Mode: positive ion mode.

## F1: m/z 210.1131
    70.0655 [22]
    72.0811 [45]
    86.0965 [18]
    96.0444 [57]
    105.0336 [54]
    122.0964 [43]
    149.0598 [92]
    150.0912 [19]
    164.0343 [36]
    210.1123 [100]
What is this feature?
Ion formula C11H16NO3+; adduct and structure open. Confidence 0.99. Retention time: 87 s.
Candidates for C11H15NO3 [M+H]+, with the chance of each: 18% N,N-bis(2-hydroxyethyl)benzamide, O=C(c1ccccc1)N(CCO)CCO; 82% none of these

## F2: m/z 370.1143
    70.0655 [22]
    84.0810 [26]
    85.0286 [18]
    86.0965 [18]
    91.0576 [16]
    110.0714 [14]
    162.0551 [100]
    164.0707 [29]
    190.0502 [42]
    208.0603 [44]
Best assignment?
Likely formula C16H19NO9 ([M+H]+, ion C16H20NO9+). Confidence 0.91. Retention time: 89 s.

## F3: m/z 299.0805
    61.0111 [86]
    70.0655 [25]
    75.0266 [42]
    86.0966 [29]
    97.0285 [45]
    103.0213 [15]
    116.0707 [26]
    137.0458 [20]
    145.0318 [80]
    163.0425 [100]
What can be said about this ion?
Formula C11H14N4O4S, ion [M+H]+. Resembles 5'-Methylthioinosine (C1(O)C(CSC)OC(n2cnc3c(=O)nc[nH]c32)C1O) but not peak for peak; possibly an isomer. Compound class: Nucleosides, nucleotides, and analogues > 5-deoxyribonucleosides. Retention time: 88 s.

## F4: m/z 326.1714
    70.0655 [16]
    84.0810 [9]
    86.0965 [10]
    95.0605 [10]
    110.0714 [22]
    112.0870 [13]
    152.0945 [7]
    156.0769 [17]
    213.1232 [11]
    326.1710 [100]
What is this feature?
Likely formula C15H23N3O5 ([M+H]+, ion C15H24N3O5+). Likely class: Carboxylic acids and derivatives. Confidence 0.81. Retention time: 88 s.
Candidates for C15H23N3O5 [M+H]+, with the chance of each: 18% O=C(O)CCCCCCCC(=O)NC(Cc1cnc[nH]1)C(=O)O (in silico); 82% none of these

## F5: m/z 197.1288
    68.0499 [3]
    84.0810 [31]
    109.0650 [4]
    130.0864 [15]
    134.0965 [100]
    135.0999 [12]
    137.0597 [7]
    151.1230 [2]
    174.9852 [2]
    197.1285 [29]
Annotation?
Ion formula C10H17N2O2+; adduct and structure open. Likely class: Carboxylic acids and derivatives. Confidence 0.99. Retention time: 92 s.

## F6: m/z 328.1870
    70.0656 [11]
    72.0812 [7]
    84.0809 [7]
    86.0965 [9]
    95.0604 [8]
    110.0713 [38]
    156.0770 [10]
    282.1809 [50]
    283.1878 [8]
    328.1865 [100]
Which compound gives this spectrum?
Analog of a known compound (CCCCCCCCC(=O)NC(Cc1c[nH]cn1)C(=O)O); mass difference +31.9898, +O2. Ion C15H26N3O5+, neutral C15H25N3O5. The link is tentative. Retention time: 86 s.

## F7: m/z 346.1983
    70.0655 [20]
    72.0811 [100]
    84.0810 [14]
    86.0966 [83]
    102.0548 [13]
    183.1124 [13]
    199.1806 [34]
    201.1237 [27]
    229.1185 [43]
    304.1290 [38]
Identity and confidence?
Assigned ions: 86.0966 C5H12N+, 72.0811 C4H10N+. Likely formula C15H27N3O6 ([M+H]+, ion C15H28N3O6+). Confidence 0.97. Retention time: 90 s.

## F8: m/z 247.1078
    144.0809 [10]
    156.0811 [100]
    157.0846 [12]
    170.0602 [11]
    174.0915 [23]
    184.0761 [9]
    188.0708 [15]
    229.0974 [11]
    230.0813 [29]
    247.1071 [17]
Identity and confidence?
Assigned ions: 230.0813 C13H12NO3+, 188.0708 C11H10NO2+, 174.0915 C11H12NO+, 156.0811 C11H10N+. Ion formula C13H15N2O3+; adduct and structure open. Confidence 1.00. Retention time: 95 s.

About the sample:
Organism: Mus musculus
Mass spectrometer: Q Exactive
Study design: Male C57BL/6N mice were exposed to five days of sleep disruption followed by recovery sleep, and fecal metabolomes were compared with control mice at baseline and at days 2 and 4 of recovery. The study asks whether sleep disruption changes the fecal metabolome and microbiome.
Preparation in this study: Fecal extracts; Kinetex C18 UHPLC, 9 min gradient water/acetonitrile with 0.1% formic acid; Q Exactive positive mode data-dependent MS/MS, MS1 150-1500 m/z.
Strain: C57BL/6N
Method: C18 UHPLC, Q Exactive, positive mode
Material: feces
Study: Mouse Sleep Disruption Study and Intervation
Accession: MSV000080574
